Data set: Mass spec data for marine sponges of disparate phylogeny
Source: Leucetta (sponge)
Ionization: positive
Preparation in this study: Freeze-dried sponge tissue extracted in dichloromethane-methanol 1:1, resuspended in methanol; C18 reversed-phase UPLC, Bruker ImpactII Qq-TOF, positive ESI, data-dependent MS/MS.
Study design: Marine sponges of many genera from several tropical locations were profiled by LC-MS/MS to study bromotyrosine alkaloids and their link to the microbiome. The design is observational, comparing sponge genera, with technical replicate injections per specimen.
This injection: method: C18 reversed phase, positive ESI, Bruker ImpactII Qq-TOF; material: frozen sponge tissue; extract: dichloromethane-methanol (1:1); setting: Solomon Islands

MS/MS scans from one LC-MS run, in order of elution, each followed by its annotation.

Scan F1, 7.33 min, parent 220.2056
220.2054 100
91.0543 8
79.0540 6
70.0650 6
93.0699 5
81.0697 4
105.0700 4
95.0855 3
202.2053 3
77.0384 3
Composition C15H26N+; not identified further. Estimated probability 0.99.
Annotated peaks: 220.2054 = C15H26N+ precursor | 105.0700 = C8H9+ | 95.0855 = C7H11+ | 93.0699 = C7H9+ | 91.0543 = C7H7+ | 81.0697 = C6H9+ | 79.0540 = C6H7+ | 77.0384 = C6H5+ | 70.0650 = C4H8N+

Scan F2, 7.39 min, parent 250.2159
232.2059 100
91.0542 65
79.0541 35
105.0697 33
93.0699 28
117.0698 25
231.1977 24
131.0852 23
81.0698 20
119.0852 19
C16H28NO+; most likely C16H27NO as [M+H]+. No structure assigned. Estimated probability 0.91.
Annotated peaks: 232.2059 = C16H26N+ (loss of H2O) | 119.0852 = C9H11+ | 117.0698 = C9H9+ | 105.0697 = C8H9+ | 93.0699 = C7H9+ | 91.0542 = C7H7+ | 81.0698 = C6H9+ | 79.0541 = C6H7+

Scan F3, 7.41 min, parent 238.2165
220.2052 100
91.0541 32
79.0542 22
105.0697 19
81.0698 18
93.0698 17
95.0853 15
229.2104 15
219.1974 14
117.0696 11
Composition C15H28NO+; not identified further. Estimated probability 0.99.
Annotated peaks: 220.2052 = C15H26N+ (loss of H2O) | 117.0696 = C9H9+ | 105.0697 = C8H9+ | 95.0853 = C7H11+ | 93.0698 = C7H9+ | 91.0541 = C7H7+ | 81.0698 = C6H9+ | 79.0542 = C6H7+

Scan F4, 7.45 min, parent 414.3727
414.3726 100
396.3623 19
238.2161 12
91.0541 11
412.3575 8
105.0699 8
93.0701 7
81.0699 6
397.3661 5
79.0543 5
C28H48NO+; most likely C28H47NO as [M+H]+. No structure assigned. Estimated probability 0.71.
Annotated peaks: 414.3726 = C28H48NO+ precursor | 396.3623 = C28H46N+ (loss of H2O) | 238.2161 = C15H28NO+ | 105.0699 = C8H9+ | 93.0701 = C7H9+ | 91.0541 = C7H7+ | 81.0699 = C6H9+ | 79.0543 = C6H7+

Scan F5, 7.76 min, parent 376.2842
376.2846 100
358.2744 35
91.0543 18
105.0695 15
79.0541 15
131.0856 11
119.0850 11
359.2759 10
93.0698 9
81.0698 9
Composition C23H38NO3+; not identified further. Estimated probability 1.00.
Annotated peaks: 376.2846 = C23H38NO3+ precursor | 358.2744 = C23H36NO2+ (loss of H2O) | 119.0850 = C9H11+ | 105.0695 = C8H9+ | 93.0698 = C7H9+ | 91.0543 = C7H7+ | 81.0698 = C6H9+ | 79.0541 = C6H7+

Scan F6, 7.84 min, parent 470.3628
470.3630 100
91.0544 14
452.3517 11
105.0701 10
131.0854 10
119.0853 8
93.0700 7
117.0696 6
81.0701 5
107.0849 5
Composition C30H48NO3+; not identified further. Estimated probability 1.00.
Annotated peaks: 470.3630 = C30H48NO3+ precursor | 452.3517 = C30H46NO2+ (loss of H2O) | 119.0853 = C9H11+ | 117.0696 = C9H9+ | 107.0849 = C8H11+ | 105.0701 = C8H9+ | 93.0700 = C7H9+ | 91.0544 = C7H7+ | 81.0701 = C6H9+

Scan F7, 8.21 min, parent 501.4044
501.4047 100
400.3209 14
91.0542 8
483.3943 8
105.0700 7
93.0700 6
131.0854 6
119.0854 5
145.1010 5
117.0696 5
Best ion formula, uncertain: C31H53N2O3+. Estimated probability 0.69.
Annotated peaks: 501.4047 = C31H53N2O3+ precursor | 483.3943 = C31H51N2O2+ (loss of H2O) | 400.3209 = C26H42NO2+ | 119.0854 = C9H11+ | 117.0696 = C9H9+ | 105.0700 = C8H9+ | 93.0700 = C7H9+ | 91.0542 = C7H7+

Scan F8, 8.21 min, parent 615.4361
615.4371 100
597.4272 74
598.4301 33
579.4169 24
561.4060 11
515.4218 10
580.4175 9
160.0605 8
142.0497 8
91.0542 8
Best ion formula, uncertain: C36H59N2O6+. Estimated probability 0.53.
Annotated peaks: 615.4371 = C36H59N2O6+ precursor | 597.4272 = C36H57N2O5+ (loss of H2O) | 579.4169 = C36H55N2O4+ (loss of 2 H2O) | 561.4060 = C36H53N2O3+ (loss of 3 H2O) | 515.4218 = C32H55N2O3+ | 160.0605 = C6H10NO4+ | 142.0497 = C6H8NO3+ | 91.0542 = C7H7+

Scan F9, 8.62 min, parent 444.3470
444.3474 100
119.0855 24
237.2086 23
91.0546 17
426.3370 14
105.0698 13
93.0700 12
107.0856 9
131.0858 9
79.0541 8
Composition C28H46NO3+; not identified further. Estimated probability 0.99.
Annotated peaks: 444.3474 = C28H46NO3+ precursor | 426.3370 = C28H44NO2+ (loss of H2O) | 119.0855 = C9H11+ | 107.0856 = C8H11+ | 105.0698 = C8H9+ | 93.0700 = C7H9+ | 91.0546 = C7H7+ | 79.0541 = C6H7+

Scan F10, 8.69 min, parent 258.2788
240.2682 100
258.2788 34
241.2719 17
C16H36NO+; most likely C16H35NO as [M+H]+. No structure assigned. Estimated probability 0.96.
Annotated peaks: 258.2788 = C16H36NO+ precursor | 240.2682 = C16H34N+ (loss of H2O)
Possible structures for C16H35NO [M+H]+ (probability): 1-aminohexadecan-2-ol, CCCCCCCCCCCCCCC(O)CN (22%) | CCCCCCCCCCCCC(O)CCCN (in silico) (3%) | not listed (75%)

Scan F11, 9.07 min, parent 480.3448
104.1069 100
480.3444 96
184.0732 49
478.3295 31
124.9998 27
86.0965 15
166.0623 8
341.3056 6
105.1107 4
C24H51NO6P+; most likely C24H50NO6P as [M+H]+. No structure assigned. Likely class: Glycerophospholipids. Estimated probability 0.97.
Annotated peaks: 480.3444 = C24H51NO6P+ precursor | 341.3056 = C21H41O3+ | 184.0732 = C5H15NO4P+ | 166.0623 = C5H13NO3P+ | 124.9998 = C2H6O4P+ | 104.1069 = C5H14NO+ | 86.0965 = C5H12N+

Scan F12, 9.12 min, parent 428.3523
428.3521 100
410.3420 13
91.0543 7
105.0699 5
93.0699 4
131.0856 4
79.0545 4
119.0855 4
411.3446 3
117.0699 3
Level 3: related to the [M+H]+ ion of Tomatidine, CC1CCC2(NC1)OC1CC3C4CCC5CC(O)CCC5(C)C4CCC3(C)C1C2C, with +C (+12.0000 Da). So [M+H]+ of C28H45NO2. Treat the relationship as a lead only.
Annotated peaks: 428.3521 = C28H46NO2+ precursor | 119.0855 = C9H11+ | 117.0699 = C9H9+ | 105.0699 = C8H9+ | 93.0699 = C7H9+ | 91.0543 = C7H7+ | 79.0545 = C6H7+

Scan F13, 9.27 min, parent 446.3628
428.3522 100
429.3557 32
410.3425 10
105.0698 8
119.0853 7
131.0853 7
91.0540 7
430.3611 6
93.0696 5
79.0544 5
C28H48NO3+; most likely C28H47NO3 as [M+H]+. No structure assigned. Estimated probability 0.92.
Annotated peaks: 428.3522 = C28H46NO2+ (loss of H2O) | 410.3425 = C28H44NO+ (loss of 2 H2O) | 119.0853 = C9H11+ | 105.0698 = C8H9+ | 93.0696 = C7H9+ | 91.0540 = C7H7+ | 79.0544 = C6H7+

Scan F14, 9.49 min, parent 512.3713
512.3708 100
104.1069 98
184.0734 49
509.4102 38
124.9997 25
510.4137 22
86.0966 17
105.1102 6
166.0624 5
C25H55NO7P+; most likely C25H54NO7P as [M+H]+. No structure assigned. Likely class: Glycerophospholipids. Estimated probability 0.95.
Annotated peaks: 512.3708 = C25H55NO7P+ precursor | 184.0734 = C5H15NO4P+ | 166.0624 = C5H13NO3P+ | 124.9997 = C2H6O4P+ | 104.1069 = C5H14NO+ | 86.0966 = C5H12N+
Possible structures for C25H54NO7P [M+H]+ (probability): 1-O-(2-methoxyhexadecyl)-glycerol-3-phosphocholine, CCCCCCCCCCCCCCC(COCC(O)COP(=O)([O-])OCC[N+](C)(C)C)OC (47%) | not listed (53%)

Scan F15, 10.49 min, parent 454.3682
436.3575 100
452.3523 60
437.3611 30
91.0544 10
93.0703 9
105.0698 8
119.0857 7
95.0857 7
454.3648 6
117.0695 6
Composition C30H48NO2+; not identified further. Estimated probability 0.99.
Annotated peaks: 454.3648 = C30H48NO2+ precursor | 436.3575 = C30H46NO+ (loss of H2O) | 119.0857 = C9H11+ | 117.0695 = C9H9+ | 105.0698 = C8H9+ | 95.0857 = C7H11+ | 93.0703 = C7H9+ | 91.0544 = C7H7+
Possible structures for C30H47NO2 [M+H]+ (probability): CCCCCC1CC2C3NCCCC3CC34C(O)C5C=CC6CC5(C)CC(O)(C6)C3CC24C1 (14%) | CCCCC(C)CC(O)C=CC1C(O)CC2C=C(CCCCCNCc3ccccc3)CC21 (3%) | not listed (83%)

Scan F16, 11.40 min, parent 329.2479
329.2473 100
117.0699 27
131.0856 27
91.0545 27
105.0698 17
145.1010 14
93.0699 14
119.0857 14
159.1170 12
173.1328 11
[M+H]+ of FA 22:6, C22H32O2; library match, given at the level the spectrum supports.
Annotated peaks: 329.2473 = C22H33O2+ precursor | 173.1328 = C13H17+ | 159.1170 = C12H15+ | 119.0857 = C9H11+ | 117.0699 = C9H9+ | 105.0698 = C8H9+ | 93.0699 = C7H9+ | 91.0545 = C7H7+

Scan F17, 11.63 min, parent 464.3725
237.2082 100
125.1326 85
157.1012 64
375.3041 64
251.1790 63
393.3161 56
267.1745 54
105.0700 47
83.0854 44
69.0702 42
Composition C28H50NO4+; not identified further. Estimated probability 0.94.
Annotated peaks: 393.3161 = C28H41O+ (loss of H9NO3) | 375.3041 = C28H39+ (loss of H11NO4) | 251.1790 = C19H23+ | 157.1012 = C12H13+ | 125.1326 = C9H17+ | 105.0700 = C8H9+ | 83.0854 = C6H11+ | 69.0702 = C5H9+

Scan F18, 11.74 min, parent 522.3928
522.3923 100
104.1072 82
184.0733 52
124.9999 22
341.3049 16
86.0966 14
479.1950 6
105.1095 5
Lipid LPC O-19:1 (C27H56NO6P, [M+H]+); chains and positions are not fixed. Estimated probability 0.93.
Annotated peaks: 522.3923 = C27H57NO6P+ precursor | 341.3049 = C21H41O3+ | 184.0733 = C5H15NO4P+ | 124.9999 = C2H6O4P+ | 104.1072 = C5H14NO+ | 86.0966 = C5H12N+

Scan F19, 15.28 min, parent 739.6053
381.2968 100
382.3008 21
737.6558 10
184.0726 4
Composition C42H84NaO8+; not identified further. Estimated probability 0.96.

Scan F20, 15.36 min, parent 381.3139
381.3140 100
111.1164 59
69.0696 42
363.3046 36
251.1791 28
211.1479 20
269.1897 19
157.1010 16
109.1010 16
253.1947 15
Composition C27H41O+; not identified further. Likely class: Steroids and steroid derivatives. Estimated probability 1.00.
Annotated peaks: 381.3140 = C27H41O+ precursor | 363.3046 = C27H39+ (loss of H2O) | 269.1897 = C19H25O+ | 253.1947 = C19H25+ | 251.1791 = C19H23+ | 211.1479 = C16H19+ | 157.1010 = C12H13+ | 111.1164 = C8H15+ | 109.1010 = C8H13+ | 69.0696 = C5H9+

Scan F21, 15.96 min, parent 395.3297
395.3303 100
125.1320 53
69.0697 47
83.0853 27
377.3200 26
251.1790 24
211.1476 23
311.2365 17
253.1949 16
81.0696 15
C28H43O+; most likely C28H42O as [M+H]+. No structure assigned. Likely class: Steroids and steroid derivatives. Estimated probability 0.73.
Annotated peaks: 395.3303 = C28H43O+ precursor | 377.3200 = C28H41+ (loss of H2O) | 311.2365 = C22H31O+ (loss of C6H12) | 253.1949 = C19H25+ | 251.1790 = C19H23+ | 211.1476 = C16H19+ | 125.1320 = C9H17+ | 83.0853 = C6H11+ | 81.0696 = C6H9+ | 69.0697 = C5H9+
Possible structures (probability): CC(C)C(C)C=CC(C)C1CC=C2C3=C(CCC21C)C1(C)CCC(O)CC1=CC3 as [M+H]+ (34%) | Cerevisterol, CC(C)C(C)C=CC(C)C1CCC2C3=CC(O)C4(O)CC(O)CCC4(C)C3CCC21C as [M+H-2H2O]+ (14%) | not listed (52%)

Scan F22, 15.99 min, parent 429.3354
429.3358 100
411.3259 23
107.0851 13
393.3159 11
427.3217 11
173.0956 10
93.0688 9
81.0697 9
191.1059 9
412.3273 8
Composition C28H45O3+; not identified further. Estimated probability 1.00.
Annotated peaks: 429.3358 = C28H45O3+ precursor | 411.3259 = C28H43O2+ (loss of H2O) | 393.3159 = C28H41O+ (loss of 2 H2O) | 191.1059 = C12H15O2+ | 173.0956 = C12H13O+ | 107.0851 = C8H11+ | 93.0688 = C7H9+ | 81.0697 = C6H9+

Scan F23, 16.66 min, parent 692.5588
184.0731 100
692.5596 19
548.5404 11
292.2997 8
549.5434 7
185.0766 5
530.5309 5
Level 3: PC O-30:0 | C38H78NO7P | [M+H]+.
Annotated peaks: 692.5596 = C38H79NO7P+ precursor | 548.5404 = C36H70NO2+ | 530.5309 = C36H68NO+ | 292.2997 = C20H38N+ | 184.0731 = C5H15NO4P+

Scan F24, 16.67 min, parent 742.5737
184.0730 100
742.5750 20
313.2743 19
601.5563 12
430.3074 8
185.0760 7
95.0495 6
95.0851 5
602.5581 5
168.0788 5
Composition C42H81NO7P+; not identified further. Likely class: Glycerophospholipids. Estimated probability 0.95.
Annotated peaks: 742.5750 = C42H81NO7P+ precursor | 601.5563 = C40H73O3+ | 430.3074 = C23H45NO4P+ | 313.2743 = C19H37O3+ | 184.0730 = C5H15NO4P+ | 168.0788 = C5H15NO3P+ | 95.0851 = C7H11+ | 95.0495 = C6H7O+

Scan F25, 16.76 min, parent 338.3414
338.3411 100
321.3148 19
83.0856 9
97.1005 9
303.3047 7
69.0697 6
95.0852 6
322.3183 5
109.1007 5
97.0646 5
Lipid FA 22:1 amide (C22H43NO, [M+H]+); chains and positions are not fixed. Estimated probability 0.94.
Annotated peaks: 338.3411 = C22H44NO+ precursor | 321.3148 = C22H41O+ (loss of NH3) | 303.3047 = C22H39+ (loss of H2O + NH3) | 109.1007 = C8H13+ | 97.1005 = C7H13+ | 97.0646 = C6H9O+ | 95.0852 = C7H11+ | 83.0856 = C6H11+ | 69.0697 = C5H9+

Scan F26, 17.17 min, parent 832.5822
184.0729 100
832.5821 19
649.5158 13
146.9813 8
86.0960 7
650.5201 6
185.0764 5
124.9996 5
C48H83NO8P+; most likely C48H82NO8P as [M+H]+. No structure assigned. Likely class: Glycerophospholipids. Estimated probability 0.99.
Annotated peaks: 832.5821 = C48H83NO8P+ precursor | 184.0729 = C5H15NO4P+ | 124.9996 = C2H6O4P+ | 86.0960 = C5H12N+

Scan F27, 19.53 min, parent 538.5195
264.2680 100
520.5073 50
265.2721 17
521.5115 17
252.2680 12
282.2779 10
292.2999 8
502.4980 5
Fragments are those of a ceramide. Mass fits Cer 18:1;O2/16:0, C34H67NO3, as [M+H]+.
Annotated peaks: 520.5073 = C34H66NO2+ (loss of H2O) | 502.4980 = C34H64NO+ (loss of 2 H2O) | 292.2999 = C20H38N+ | 282.2779 = C18H36NO+ | 264.2680 = C18H34N+ | 252.2680 = C17H34N+

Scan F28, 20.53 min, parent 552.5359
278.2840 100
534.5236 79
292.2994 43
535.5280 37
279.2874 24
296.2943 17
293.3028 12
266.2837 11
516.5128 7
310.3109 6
C35H70NO3+; most likely C35H69NO3 as [M+H]+. No structure assigned. Likely class: Sphingolipids. Estimated probability 0.96.
Annotated peaks: 534.5236 = C35H68NO2+ (loss of H2O) | 516.5128 = C35H66NO+ (loss of 2 H2O) | 310.3109 = C20H40NO+ | 296.2943 = C19H38NO+ | 292.2994 = C20H38N+ | 278.2840 = C19H36N+ | 266.2837 = C18H36N+

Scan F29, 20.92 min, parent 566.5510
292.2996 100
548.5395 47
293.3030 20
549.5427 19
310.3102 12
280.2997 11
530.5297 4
C36H72NO3+; most likely C36H71NO3 as [M+H]+. No structure assigned. Estimated probability 1.00.
Annotated peaks: 548.5395 = C36H70NO2+ (loss of H2O) | 530.5297 = C36H68NO+ (loss of 2 H2O) | 310.3102 = C20H40NO+ | 292.2996 = C20H38N+ | 280.2997 = C19H38N+

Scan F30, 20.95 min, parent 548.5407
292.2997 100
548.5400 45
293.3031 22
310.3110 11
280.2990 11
Composition C36H70NO2+; not identified further. Estimated probability 1.00. Possibly an in-source product of F29.
Annotated peaks: 548.5400 = C36H70NO2+ precursor | 310.3110 = C20H40NO+ | 292.2997 = C20H38N+ | 280.2990 = C19H38N+

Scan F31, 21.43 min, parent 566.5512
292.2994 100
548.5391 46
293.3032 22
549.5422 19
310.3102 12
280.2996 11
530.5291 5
C36H72NO3+; most likely C36H71NO3 as [M+H]+. No structure assigned. Estimated probability 1.00.
Annotated peaks: 548.5391 = C36H70NO2+ (loss of H2O) | 530.5291 = C36H68NO+ (loss of 2 H2O) | 310.3102 = C20H40NO+ | 292.2994 = C20H38N+ | 280.2996 = C19H38N+

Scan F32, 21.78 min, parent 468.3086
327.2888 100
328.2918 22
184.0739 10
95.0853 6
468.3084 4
Composition C22H47NO7P+; not identified further. Likely class: Glycerophospholipids. Estimated probability 0.99.
Annotated peaks: 468.3084 = C22H47NO7P+ precursor | 327.2888 = C20H39O3+ | 184.0739 = C5H15NO4P+ | 95.0853 = C7H11+

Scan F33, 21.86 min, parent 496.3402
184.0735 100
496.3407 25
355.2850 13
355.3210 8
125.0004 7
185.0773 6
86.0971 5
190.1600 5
Composition C24H51NO7P+; not identified further. Likely class: Glycerophospholipids. Estimated probability 0.99.
Annotated peaks: 496.3407 = C24H51NO7P+ precursor | 355.3210 = C22H43O3+ | 355.2850 = C21H39O4+ | 190.1600 = C13H20N+ | 184.0735 = C5H15NO4P+ | 125.0004 = C2H6O4P+ | 86.0971 = C5H12N+
